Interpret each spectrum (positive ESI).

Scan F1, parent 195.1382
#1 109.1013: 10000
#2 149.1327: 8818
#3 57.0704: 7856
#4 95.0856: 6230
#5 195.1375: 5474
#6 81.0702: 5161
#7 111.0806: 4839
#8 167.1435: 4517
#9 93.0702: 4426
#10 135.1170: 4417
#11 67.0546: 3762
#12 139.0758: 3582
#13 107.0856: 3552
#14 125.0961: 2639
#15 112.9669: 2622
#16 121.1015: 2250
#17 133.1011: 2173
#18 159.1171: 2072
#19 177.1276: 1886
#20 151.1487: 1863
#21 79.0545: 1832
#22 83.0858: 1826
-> Composition C12H19O2+; not identified further. Estimated probability 1.00. Elutes at 10.0 min.
Fragment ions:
- 57.0704: C4H9+
- 67.0546: C5H7+
- 79.0545: C6H7+
- 81.0702: C6H9+
- 83.0858: C6H11+
- 93.0702: C7H9+
- 95.0856: C7H11+
- 107.0856: C8H11+
- 109.1013: C8H13+
- 111.0806: C7H11O+
- 121.1015: C9H13+
- 125.0961: C8H13O+
- 133.1011: C10H13+
- 135.1170: C10H15+
- 139.0758: C8H11O2+
- 149.1327: C11H17+
- 151.1487: C11H19+
- 159.1171: C12H15+
- 167.1435: C11H19O+
- 177.1276: C12H17O+
- 195.1375: C12H19O2+ (precursor)

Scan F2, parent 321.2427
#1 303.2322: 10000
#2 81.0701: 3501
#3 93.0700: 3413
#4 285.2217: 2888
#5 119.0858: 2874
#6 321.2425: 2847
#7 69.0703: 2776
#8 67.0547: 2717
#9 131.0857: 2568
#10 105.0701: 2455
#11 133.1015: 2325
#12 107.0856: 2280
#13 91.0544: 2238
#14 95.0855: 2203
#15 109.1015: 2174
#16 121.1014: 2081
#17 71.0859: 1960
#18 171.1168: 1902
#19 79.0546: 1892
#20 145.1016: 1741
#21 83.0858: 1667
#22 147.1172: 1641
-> Likely formula C20H32O3 ([M+H]+, ion C20H33O3+). Estimated probability 0.82. Elutes at 10.0 min.
Fragment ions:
- 67.0547: C5H7+
- 69.0703: C5H9+
- 71.0859: C5H11+
- 79.0546: C6H7+
- 81.0701: C6H9+
- 83.0858: C6H11+
- 91.0544: C7H7+
- 93.0700: C7H9+
- 95.0855: C7H11+
- 105.0701: C8H9+
- 107.0856: C8H11+
- 109.1015: C8H13+
- 119.0858: C9H11+
- 121.1014: C9H13+
- 131.0857: C10H11+
- 133.1015: C10H13+
- 145.1016: C11H13+
- 147.1172: C11H15+
- 171.1168: C13H15+
- 285.2217: C20H29O+
- 303.2322: C20H31O2+
- 321.2425: C20H33O3+ (precursor)

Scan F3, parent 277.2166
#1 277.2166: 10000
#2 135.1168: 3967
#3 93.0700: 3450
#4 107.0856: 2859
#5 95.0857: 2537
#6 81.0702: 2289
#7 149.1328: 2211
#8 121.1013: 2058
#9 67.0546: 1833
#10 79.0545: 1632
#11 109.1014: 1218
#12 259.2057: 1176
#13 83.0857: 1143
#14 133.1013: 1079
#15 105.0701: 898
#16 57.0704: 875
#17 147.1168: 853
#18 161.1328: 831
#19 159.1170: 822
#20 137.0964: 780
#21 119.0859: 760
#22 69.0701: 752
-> Composition C18H29O2+; not identified further. Estimated probability 1.00. Elutes at 10.2 min.
Fragment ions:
- 57.0704: C4H9+
- 67.0546: C5H7+
- 69.0701: C5H9+
- 79.0545: C6H7+
- 81.0702: C6H9+
- 83.0857: C6H11+
- 93.0700: C7H9+
- 95.0857: C7H11+
- 105.0701: C8H9+
- 107.0856: C8H11+
- 109.1014: C8H13+
- 119.0859: C9H11+
- 121.1013: C9H13+
- 133.1013: C10H13+
- 135.1168: C10H15+
- 137.0964: C9H13O+
- 147.1168: C11H15+
- 149.1328: C11H17+
- 159.1170: C12H15+
- 161.1328: C12H17+
- 259.2057: C18H27O+
- 277.2166: C18H29O2+ (precursor)

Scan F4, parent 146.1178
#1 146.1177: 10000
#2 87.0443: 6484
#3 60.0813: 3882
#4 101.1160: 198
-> Composition C7H16NO2+; not identified further. Estimated probability 1.00. Elutes at 9.9 min.
Fragment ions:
- 60.0813: C3H10N+
- 87.0443: C4H7O2+
- 146.1177: C7H16NO2+ (precursor)

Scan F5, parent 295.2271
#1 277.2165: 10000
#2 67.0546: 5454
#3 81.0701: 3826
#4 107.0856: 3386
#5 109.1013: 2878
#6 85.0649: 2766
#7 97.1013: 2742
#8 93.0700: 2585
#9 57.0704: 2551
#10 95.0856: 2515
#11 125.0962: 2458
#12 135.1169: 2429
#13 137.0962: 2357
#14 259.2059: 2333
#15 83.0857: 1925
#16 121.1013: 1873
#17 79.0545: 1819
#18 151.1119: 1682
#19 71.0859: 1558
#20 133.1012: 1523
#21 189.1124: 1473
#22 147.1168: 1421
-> Composition C18H31O3+; not identified further. Estimated probability 1.00. Elutes at 10.3 min.
Fragment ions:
- 57.0704: C4H9+
- 67.0546: C5H7+
- 71.0859: C5H11+
- 79.0545: C6H7+
- 81.0701: C6H9+
- 83.0857: C6H11+
- 85.0649: C5H9O+
- 93.0700: C7H9+
- 95.0856: C7H11+
- 97.1013: C7H13+
- 107.0856: C8H11+
- 109.1013: C8H13+
- 121.1013: C9H13+
- 125.0962: C8H13O+
- 133.1012: C10H13+
- 135.1169: C10H15+
- 137.0962: C9H13O+
- 147.1168: C11H15+
- 151.1119: C10H15O+
- 259.2059: C18H27O+
- 277.2165: C18H29O2+

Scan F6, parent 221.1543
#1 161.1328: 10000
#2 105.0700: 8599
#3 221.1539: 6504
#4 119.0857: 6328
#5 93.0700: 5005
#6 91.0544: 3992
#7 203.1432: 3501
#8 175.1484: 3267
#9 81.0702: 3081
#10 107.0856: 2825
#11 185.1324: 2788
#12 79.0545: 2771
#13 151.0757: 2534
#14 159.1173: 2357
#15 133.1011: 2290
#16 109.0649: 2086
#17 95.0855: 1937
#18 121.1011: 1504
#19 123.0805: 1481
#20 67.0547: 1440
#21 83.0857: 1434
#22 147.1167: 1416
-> Composition C14H21O2+; not identified further. Estimated probability 1.00. Elutes at 10.1 min.
Fragment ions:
- 67.0547: C5H7+
- 79.0545: C6H7+
- 81.0702: C6H9+
- 83.0857: C6H11+
- 91.0544: C7H7+
- 93.0700: C7H9+
- 95.0855: C7H11+
- 105.0700: C8H9+
- 107.0856: C8H11+
- 109.0649: C7H9O+
- 119.0857: C9H11+
- 121.1011: C9H13+
- 123.0805: C8H11O+
- 133.1011: C10H13+
- 147.1167: C11H15+
- 151.0757: C9H11O2+
- 159.1173: C12H15+
- 161.1328: C12H17+
- 175.1484: C13H19+
- 185.1324: C14H17+
- 203.1432: C14H19O+
- 221.1539: C14H21O2+ (precursor)

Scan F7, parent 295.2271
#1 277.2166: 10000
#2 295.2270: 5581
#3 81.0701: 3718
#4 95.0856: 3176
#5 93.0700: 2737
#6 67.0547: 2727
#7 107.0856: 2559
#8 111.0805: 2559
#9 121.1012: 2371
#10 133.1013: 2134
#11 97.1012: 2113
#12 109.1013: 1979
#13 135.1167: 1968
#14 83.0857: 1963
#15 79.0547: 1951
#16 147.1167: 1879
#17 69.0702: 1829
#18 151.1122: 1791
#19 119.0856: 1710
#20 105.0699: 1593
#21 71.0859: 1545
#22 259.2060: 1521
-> Composition C18H31O3+; not identified further. Estimated probability 1.00. Elutes at 9.8 min.
Fragment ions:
- 67.0547: C5H7+
- 69.0702: C5H9+
- 71.0859: C5H11+
- 79.0547: C6H7+
- 81.0701: C6H9+
- 83.0857: C6H11+
- 93.0700: C7H9+
- 95.0856: C7H11+
- 97.1012: C7H13+
- 105.0699: C8H9+
- 107.0856: C8H11+
- 109.1013: C8H13+
- 111.0805: C7H11O+
- 119.0856: C9H11+
- 121.1012: C9H13+
- 133.1013: C10H13+
- 135.1167: C10H15+
- 147.1167: C11H15+
- 151.1122: C10H15O+
- 259.2060: C18H27O+
- 277.2166: C18H29O2+
- 295.2270: C18H31O3+ (precursor)

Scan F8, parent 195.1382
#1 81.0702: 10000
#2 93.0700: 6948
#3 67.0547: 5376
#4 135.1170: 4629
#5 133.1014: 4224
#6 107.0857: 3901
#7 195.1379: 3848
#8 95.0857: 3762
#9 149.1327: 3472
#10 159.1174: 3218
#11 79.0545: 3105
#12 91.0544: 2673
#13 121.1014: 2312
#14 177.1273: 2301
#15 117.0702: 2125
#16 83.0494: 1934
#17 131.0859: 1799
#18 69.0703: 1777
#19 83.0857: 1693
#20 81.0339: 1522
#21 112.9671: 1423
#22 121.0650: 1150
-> Composition C12H19O2+; not identified further. Estimated probability 1.00. Elutes at 9.9 min.
Fragment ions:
- 67.0547: C5H7+
- 69.0703: C5H9+
- 79.0545: C6H7+
- 81.0339: C5H5O+
- 81.0702: C6H9+
- 83.0494: C5H7O+
- 83.0857: C6H11+
- 91.0544: C7H7+
- 93.0700: C7H9+
- 95.0857: C7H11+
- 107.0857: C8H11+
- 117.0702: C9H9+
- 121.0650: C8H9O+
- 121.1014: C9H13+
- 131.0859: C10H11+
- 133.1014: C10H13+
- 135.1170: C10H15+
- 149.1327: C11H17+
- 159.1174: C12H15+
- 177.1273: C12H17O+
- 195.1379: C12H19O2+ (precursor)

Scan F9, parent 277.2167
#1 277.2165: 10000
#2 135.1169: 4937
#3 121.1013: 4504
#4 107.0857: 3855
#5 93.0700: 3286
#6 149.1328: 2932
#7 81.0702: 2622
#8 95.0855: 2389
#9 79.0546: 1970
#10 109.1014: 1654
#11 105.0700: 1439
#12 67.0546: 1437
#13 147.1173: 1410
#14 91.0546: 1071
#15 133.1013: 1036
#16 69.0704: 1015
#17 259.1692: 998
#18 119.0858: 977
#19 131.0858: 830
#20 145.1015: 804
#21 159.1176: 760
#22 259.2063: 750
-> Composition C18H29O2+; not identified further. Estimated probability 1.00. Elutes at 10.0 min.
Fragment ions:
- 67.0546: C5H7+
- 69.0704: C5H9+
- 79.0546: C6H7+
- 81.0702: C6H9+
- 91.0546: C7H7+
- 93.0700: C7H9+
- 95.0855: C7H11+
- 105.0700: C8H9+
- 107.0857: C8H11+
- 109.1014: C8H13+
- 119.0858: C9H11+
- 121.1013: C9H13+
- 131.0858: C10H11+
- 133.1013: C10H13+
- 135.1169: C10H15+
- 145.1015: C11H13+
- 147.1173: C11H15+
- 149.1328: C11H17+
- 159.1176: C12H15+
- 259.2063: C18H27O+
- 277.2165: C18H29O2+ (precursor)

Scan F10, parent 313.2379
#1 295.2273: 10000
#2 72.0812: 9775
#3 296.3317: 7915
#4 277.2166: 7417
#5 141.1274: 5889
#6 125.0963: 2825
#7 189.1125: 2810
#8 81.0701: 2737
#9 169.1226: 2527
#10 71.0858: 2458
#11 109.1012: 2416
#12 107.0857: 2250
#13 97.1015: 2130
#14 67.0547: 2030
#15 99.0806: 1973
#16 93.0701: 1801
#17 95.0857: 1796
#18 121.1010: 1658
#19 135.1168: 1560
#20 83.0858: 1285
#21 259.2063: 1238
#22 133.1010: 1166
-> Composition C18H33O4+; not identified further. Estimated probability 1.00. Elutes at 10.0 min.
Fragment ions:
- 67.0547: C5H7+
- 71.0858: C5H11+
- 81.0701: C6H9+
- 83.0858: C6H11+
- 93.0701: C7H9+
- 95.0857: C7H11+
- 97.1015: C7H13+
- 99.0806: C6H11O+
- 107.0857: C8H11+
- 109.1012: C8H13+
- 121.1010: C9H13+
- 125.0963: C8H13O+
- 133.1010: C10H13+
- 135.1168: C10H15+
- 141.1274: C9H17O+
- 169.1226: C10H17O2+
- 189.1125: C9H17O4+
- 259.2063: C18H27O+
- 277.2166: C18H29O2+
- 295.2273: C18H31O3+

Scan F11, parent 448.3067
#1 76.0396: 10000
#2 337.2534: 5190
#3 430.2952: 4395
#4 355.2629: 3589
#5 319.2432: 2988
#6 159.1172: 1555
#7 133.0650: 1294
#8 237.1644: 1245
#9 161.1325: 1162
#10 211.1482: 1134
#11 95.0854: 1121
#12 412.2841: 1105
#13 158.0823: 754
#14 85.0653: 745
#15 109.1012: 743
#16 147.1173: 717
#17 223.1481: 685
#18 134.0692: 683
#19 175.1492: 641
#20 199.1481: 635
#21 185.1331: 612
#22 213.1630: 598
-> Composition C26H42NO5+; not identified further. Estimated probability 1.00. Elutes at 9.9 min.
Fragment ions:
- 76.0396: C2H6NO2+
- 85.0653: C5H9O+
- 95.0854: C7H11+
- 109.1012: C8H13+
- 133.0650: C9H9O+
- 147.1173: C11H15+
- 158.0823: C7H12NO3+
- 159.1172: C12H15+
- 161.1325: C12H17+
- 175.1492: C13H19+
- 185.1331: C14H17+
- 199.1481: C15H19+
- 211.1482: C16H19+
- 223.1481: C17H19+
- 237.1644: C18H21+
- 319.2432: C24H31+
- 337.2534: C24H33O+
- 355.2629: C24H35O2+
- 412.2841: C26H38NO3+
- 430.2952: C26H40NO4+

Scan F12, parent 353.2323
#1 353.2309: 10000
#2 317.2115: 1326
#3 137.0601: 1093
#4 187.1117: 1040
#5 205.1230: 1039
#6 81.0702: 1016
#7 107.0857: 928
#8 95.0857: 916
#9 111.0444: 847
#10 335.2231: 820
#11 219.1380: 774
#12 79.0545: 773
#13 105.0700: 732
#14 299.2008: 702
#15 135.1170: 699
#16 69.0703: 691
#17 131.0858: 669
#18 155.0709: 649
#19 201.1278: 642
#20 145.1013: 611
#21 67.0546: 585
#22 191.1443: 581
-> Composition C20H33O5+; not identified further. Estimated probability 1.00. Elutes at 9.9 min.
Fragment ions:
- 67.0546: C5H7+
- 69.0703: C5H9+
- 79.0545: C6H7+
- 81.0702: C6H9+
- 95.0857: C7H11+
- 105.0700: C8H9+
- 107.0857: C8H11+
- 111.0444: C6H7O2+
- 131.0858: C10H11+
- 135.1170: C10H15+
- 137.0601: C8H9O2+
- 145.1013: C11H13+
- 155.0709: C8H11O3+
- 187.1117: C13H15O+
- 205.1230: C13H17O2+
- 219.1380: C14H19O2+
- 299.2008: C20H27O2+
- 317.2115: C20H29O3+
- 335.2231: C20H31O4+
- 353.2309: C20H33O5+ (precursor)

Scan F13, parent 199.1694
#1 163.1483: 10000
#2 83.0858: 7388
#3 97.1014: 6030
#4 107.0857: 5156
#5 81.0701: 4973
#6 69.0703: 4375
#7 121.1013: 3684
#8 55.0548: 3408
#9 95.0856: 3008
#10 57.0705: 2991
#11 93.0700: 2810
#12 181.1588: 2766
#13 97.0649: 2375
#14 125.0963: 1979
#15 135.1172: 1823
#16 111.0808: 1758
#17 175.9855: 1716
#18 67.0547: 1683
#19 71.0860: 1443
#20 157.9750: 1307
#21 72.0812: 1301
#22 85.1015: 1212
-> Composition C12H23O2+; not identified further. Estimated probability 1.00. Elutes at 9.9 min.
Candidates, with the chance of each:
- 5-Dodecanolide, CCCCCCCC1CCCC(=O)O1 as [M+H]+: 9%
- 3-hydroxylauric acid, CCCCCCCCCC(O)CC(=O)O as [M+H-H2O]+: 6%
- 12-Hydroxy lauric acid, O=C(O)CCCCCCCCCCCO as [M+H-H2O]+: 4%
- something else: 81%
Fragment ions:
- 55.0548: C4H7+
- 57.0705: C4H9+
- 67.0547: C5H7+
- 69.0703: C5H9+
- 71.0860: C5H11+
- 81.0701: C6H9+
- 83.0858: C6H11+
- 85.1015: C6H13+
- 93.0700: C7H9+
- 95.0856: C7H11+
- 97.0649: C6H9O+
- 97.1014: C7H13+
- 107.0857: C8H11+
- 111.0808: C7H11O+
- 121.1013: C9H13+
- 125.0963: C8H13O+
- 135.1172: C10H15+
- 163.1483: C12H19+
- 181.1588: C12H21O+

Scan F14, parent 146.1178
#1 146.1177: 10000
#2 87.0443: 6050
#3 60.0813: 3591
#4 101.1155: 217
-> Composition C7H16NO2+; not identified further. Estimated probability 1.00. Elutes at 10.1 min.
Fragment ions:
- 60.0813: C3H10N+
- 87.0443: C4H7O2+
- 146.1177: C7H16NO2+ (precursor)

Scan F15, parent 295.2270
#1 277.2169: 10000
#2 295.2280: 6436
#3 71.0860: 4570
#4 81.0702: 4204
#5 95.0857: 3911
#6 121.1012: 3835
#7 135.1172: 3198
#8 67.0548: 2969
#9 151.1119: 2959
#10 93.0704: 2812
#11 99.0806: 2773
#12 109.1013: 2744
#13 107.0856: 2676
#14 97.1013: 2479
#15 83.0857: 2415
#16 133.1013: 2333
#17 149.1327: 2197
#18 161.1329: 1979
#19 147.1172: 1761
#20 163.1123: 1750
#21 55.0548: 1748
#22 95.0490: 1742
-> Composition C18H31O3+; not identified further. Estimated probability 1.00. Elutes at 10.0 min.
Fragment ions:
- 55.0548: C4H7+
- 67.0548: C5H7+
- 71.0860: C5H11+
- 81.0702: C6H9+
- 83.0857: C6H11+
- 93.0704: C7H9+
- 95.0490: C6H7O+
- 95.0857: C7H11+
- 97.1013: C7H13+
- 99.0806: C6H11O+
- 107.0856: C8H11+
- 109.1013: C8H13+
- 121.1012: C9H13+
- 133.1013: C10H13+
- 135.1172: C10H15+
- 147.1172: C11H15+
- 149.1327: C11H17+
- 151.1119: C10H15O+
- 161.1329: C12H17+
- 163.1123: C11H15O+
- 277.2169: C18H29O2+
- 295.2280: C18H31O3+ (precursor)

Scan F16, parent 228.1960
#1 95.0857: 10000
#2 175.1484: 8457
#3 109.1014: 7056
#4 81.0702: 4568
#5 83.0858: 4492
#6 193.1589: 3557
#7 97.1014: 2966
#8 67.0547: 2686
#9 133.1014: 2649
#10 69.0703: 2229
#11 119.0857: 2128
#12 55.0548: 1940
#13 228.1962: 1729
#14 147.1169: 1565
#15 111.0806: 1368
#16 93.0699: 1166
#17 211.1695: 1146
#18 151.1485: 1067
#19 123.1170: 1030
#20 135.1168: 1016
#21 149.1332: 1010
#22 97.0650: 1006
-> Composition C13H26NO2+; not identified further. Class: Fatty Acyls. Estimated probability 1.00. Elutes at 9.9 min.
Fragment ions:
- 55.0548: C4H7+
- 67.0547: C5H7+
- 69.0703: C5H9+
- 81.0702: C6H9+
- 83.0858: C6H11+
- 93.0699: C7H9+
- 95.0857: C7H11+
- 97.0650: C6H9O+
- 97.1014: C7H13+
- 109.1014: C8H13+
- 111.0806: C7H11O+
- 119.0857: C9H11+
- 123.1170: C9H15+
- 133.1014: C10H13+
- 135.1168: C10H15+
- 147.1169: C11H15+
- 149.1332: C11H17+
- 151.1485: C11H19+
- 175.1484: C13H19+
- 193.1589: C13H21O+
- 211.1695: C13H23O2+
- 228.1962: C13H26NO2+ (precursor)

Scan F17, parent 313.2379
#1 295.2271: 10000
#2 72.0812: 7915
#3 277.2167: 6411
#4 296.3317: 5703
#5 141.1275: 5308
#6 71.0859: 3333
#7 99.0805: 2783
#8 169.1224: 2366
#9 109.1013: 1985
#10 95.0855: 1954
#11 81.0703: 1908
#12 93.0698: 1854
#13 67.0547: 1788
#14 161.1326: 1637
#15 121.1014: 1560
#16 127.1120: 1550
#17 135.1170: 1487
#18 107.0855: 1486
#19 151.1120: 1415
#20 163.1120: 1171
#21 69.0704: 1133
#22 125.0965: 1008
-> Composition C18H33O4+; not identified further. Estimated probability 1.00. Elutes at 10.1 min.
Fragment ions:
- 67.0547: C5H7+
- 69.0704: C5H9+
- 71.0859: C5H11+
- 81.0703: C6H9+
- 93.0698: C7H9+
- 95.0855: C7H11+
- 99.0805: C6H11O+
- 107.0855: C8H11+
- 109.1013: C8H13+
- 121.1014: C9H13+
- 125.0965: C8H13O+
- 127.1120: C8H15O+
- 135.1170: C10H15+
- 141.1275: C9H17O+
- 151.1120: C10H15O+
- 161.1326: C12H17+
- 163.1120: C11H15O+
- 169.1224: C10H17O2+
- 277.2167: C18H29O2+
- 295.2271: C18H31O3+

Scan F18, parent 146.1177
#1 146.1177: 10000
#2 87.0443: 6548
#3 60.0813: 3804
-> Composition C7H16NO2+; not identified further. Estimated probability 1.00. Elutes at 10.0 min.
Fragment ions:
- 60.0813: C3H10N+
- 87.0443: C4H7O2+
- 146.1177: C7H16NO2+ (precursor)

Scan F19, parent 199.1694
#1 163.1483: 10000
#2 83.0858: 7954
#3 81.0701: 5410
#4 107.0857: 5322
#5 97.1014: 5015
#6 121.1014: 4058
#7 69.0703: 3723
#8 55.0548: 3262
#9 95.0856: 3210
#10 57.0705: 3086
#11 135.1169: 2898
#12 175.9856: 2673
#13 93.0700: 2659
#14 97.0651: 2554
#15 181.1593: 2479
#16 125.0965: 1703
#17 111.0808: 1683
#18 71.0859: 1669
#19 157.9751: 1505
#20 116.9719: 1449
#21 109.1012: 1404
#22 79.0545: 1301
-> Composition C12H23O2+; not identified further. Estimated probability 1.00. Elutes at 10.0 min.
Candidates, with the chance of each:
- 5-Dodecanolide, CCCCCCCC1CCCC(=O)O1 as [M+H]+: 9%
- 3-hydroxylauric acid, CCCCCCCCCC(O)CC(=O)O as [M+H-H2O]+: 6%
- 12-Hydroxy lauric acid, O=C(O)CCCCCCCCCCCO as [M+H-H2O]+: 4%
- something else: 81%
Fragment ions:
- 55.0548: C4H7+
- 57.0705: C4H9+
- 69.0703: C5H9+
- 71.0859: C5H11+
- 79.0545: C6H7+
- 81.0701: C6H9+
- 83.0858: C6H11+
- 93.0700: C7H9+
- 95.0856: C7H11+
- 97.0651: C6H9O+
- 97.1014: C7H13+
- 107.0857: C8H11+
- 109.1012: C8H13+
- 111.0808: C7H11O+
- 121.1014: C9H13+
- 125.0965: C8H13O+
- 135.1169: C10H15+
- 163.1483: C12H19+
- 181.1593: C12H21O+

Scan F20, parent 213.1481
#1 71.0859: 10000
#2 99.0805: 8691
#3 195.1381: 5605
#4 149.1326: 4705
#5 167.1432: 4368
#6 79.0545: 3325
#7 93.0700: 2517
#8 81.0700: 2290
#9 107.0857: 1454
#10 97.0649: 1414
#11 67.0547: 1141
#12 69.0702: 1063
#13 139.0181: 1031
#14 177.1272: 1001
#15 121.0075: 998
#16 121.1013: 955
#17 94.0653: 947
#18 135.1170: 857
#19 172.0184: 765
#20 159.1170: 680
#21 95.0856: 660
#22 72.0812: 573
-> Composition C12H21O3+; not identified further. Estimated probability 1.00. Elutes at 10.1 min.
Fragment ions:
- 67.0547: C5H7+
- 69.0702: C5H9+
- 71.0859: C5H11+
- 79.0545: C6H7+
- 81.0700: C6H9+
- 93.0700: C7H9+
- 95.0856: C7H11+
- 97.0649: C6H9O+
- 99.0805: C6H11O+
- 107.0857: C8H11+
- 121.1013: C9H13+
- 135.1170: C10H15+
- 149.1326: C11H17+
- 159.1170: C12H15+
- 167.1432: C11H19O+
- 177.1272: C12H17O+
- 195.1381: C12H19O2+

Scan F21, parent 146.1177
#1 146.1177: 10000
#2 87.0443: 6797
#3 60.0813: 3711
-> Composition C7H16NO2+; not identified further. Estimated probability 1.00. Elutes at 10.2 min.
Fragment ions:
- 60.0813: C3H10N+
- 87.0443: C4H7O2+
- 146.1177: C7H16NO2+ (precursor)

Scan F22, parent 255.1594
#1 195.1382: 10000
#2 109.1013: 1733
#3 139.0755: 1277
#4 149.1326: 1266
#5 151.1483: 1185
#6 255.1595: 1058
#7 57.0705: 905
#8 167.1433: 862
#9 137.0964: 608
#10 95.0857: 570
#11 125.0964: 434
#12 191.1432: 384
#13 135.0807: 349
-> Composition C14H23O4+; not identified further. Estimated probability 0.99. Elutes at 10.0 min.
Fragment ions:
- 57.0705: C4H9+
- 95.0857: C7H11+
- 109.1013: C8H13+
- 125.0964: C8H13O+
- 137.0964: C9H13O+
- 139.0755: C8H11O2+
- 149.1326: C11H17+
- 151.1483: C11H19+
- 167.1433: C11H19O+
- 195.1382: C12H19O2+
- 255.1595: C14H23O4+ (precursor)

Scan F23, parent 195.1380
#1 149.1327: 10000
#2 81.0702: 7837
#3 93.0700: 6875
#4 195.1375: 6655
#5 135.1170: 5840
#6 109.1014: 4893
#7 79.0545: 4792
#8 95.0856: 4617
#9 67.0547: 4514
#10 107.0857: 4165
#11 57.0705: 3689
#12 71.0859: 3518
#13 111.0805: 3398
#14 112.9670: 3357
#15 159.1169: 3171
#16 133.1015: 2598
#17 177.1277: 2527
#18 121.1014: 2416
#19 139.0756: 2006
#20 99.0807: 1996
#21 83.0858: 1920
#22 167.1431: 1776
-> Composition C12H19O2+; not identified further. Estimated probability 1.00. Elutes at 10.1 min.
Fragment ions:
- 57.0705: C4H9+
- 67.0547: C5H7+
- 71.0859: C5H11+
- 79.0545: C6H7+
- 81.0702: C6H9+
- 83.0858: C6H11+
- 93.0700: C7H9+
- 95.0856: C7H11+
- 99.0807: C6H11O+
- 107.0857: C8H11+
- 109.1014: C8H13+
- 111.0805: C7H11O+
- 121.1014: C9H13+
- 133.1015: C10H13+
- 135.1170: C10H15+
- 139.0756: C8H11O2+
- 149.1327: C11H17+
- 159.1169: C12H15+
- 167.1431: C11H19O+
- 177.1277: C12H17O+
- 195.1375: C12H19O2+ (precursor)

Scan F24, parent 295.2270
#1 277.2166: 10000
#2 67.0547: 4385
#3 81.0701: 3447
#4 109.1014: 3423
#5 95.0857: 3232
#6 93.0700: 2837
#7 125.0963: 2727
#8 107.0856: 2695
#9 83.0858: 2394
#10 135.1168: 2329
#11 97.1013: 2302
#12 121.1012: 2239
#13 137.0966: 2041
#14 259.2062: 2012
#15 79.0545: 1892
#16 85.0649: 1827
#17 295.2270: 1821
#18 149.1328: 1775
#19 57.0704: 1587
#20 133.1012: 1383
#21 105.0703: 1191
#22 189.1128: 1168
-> Composition C18H31O3+; not identified further. Estimated probability 1.00. Elutes at 10.2 min.
Fragment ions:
- 57.0704: C4H9+
- 67.0547: C5H7+
- 79.0545: C6H7+
- 81.0701: C6H9+
- 83.0858: C6H11+
- 85.0649: C5H9O+
- 93.0700: C7H9+
- 95.0857: C7H11+
- 97.1013: C7H13+
- 105.0703: C8H9+
- 107.0856: C8H11+
- 109.1014: C8H13+
- 121.1012: C9H13+
- 125.0963: C8H13O+
- 133.1012: C10H13+
- 135.1168: C10H15+
- 137.0966: C9H13O+
- 149.1328: C11H17+
- 259.2062: C18H27O+
- 277.2166: C18H29O2+
- 295.2270: C18H31O3+ (precursor)

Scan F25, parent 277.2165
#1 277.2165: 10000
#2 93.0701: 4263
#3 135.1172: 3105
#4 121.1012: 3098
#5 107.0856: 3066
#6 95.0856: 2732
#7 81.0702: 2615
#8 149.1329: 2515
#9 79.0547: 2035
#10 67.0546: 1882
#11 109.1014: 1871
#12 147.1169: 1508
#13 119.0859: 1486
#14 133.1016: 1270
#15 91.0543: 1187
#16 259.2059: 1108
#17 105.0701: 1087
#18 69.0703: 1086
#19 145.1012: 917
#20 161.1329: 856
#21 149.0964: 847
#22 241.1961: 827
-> Formula only (level 4): ion C18H29O2+; adduct uncertain. Elutes at 9.9 min.
Fragment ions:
- 67.0546: C5H7+
- 69.0703: C5H9+
- 79.0547: C6H7+
- 81.0702: C6H9+
- 91.0543: C7H7+
- 93.0701: C7H9+
- 95.0856: C7H11+
- 105.0701: C8H9+
- 107.0856: C8H11+
- 109.1014: C8H13+
- 119.0859: C9H11+
- 121.1012: C9H13+
- 133.1016: C10H13+
- 135.1172: C10H15+
- 145.1012: C11H13+
- 147.1169: C11H15+
- 149.0964: C10H13O+
- 149.1329: C11H17+
- 161.1329: C12H17+
- 241.1961: C18H25+
- 259.2059: C18H27O+
- 277.2165: C18H29O2+ (precursor)

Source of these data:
Source given for the study: 818|Bacteroides thetaiotaomicron
Acquired on: Q Exactive
Preparation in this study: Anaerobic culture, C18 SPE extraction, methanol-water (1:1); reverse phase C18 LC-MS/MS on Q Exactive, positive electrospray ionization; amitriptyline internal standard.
Time: 72 h
Medium: PSB
Treatment: Beef extract
Method: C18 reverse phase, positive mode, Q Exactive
Extract: C18 SPE, methanol-water (1:1)
Dataset: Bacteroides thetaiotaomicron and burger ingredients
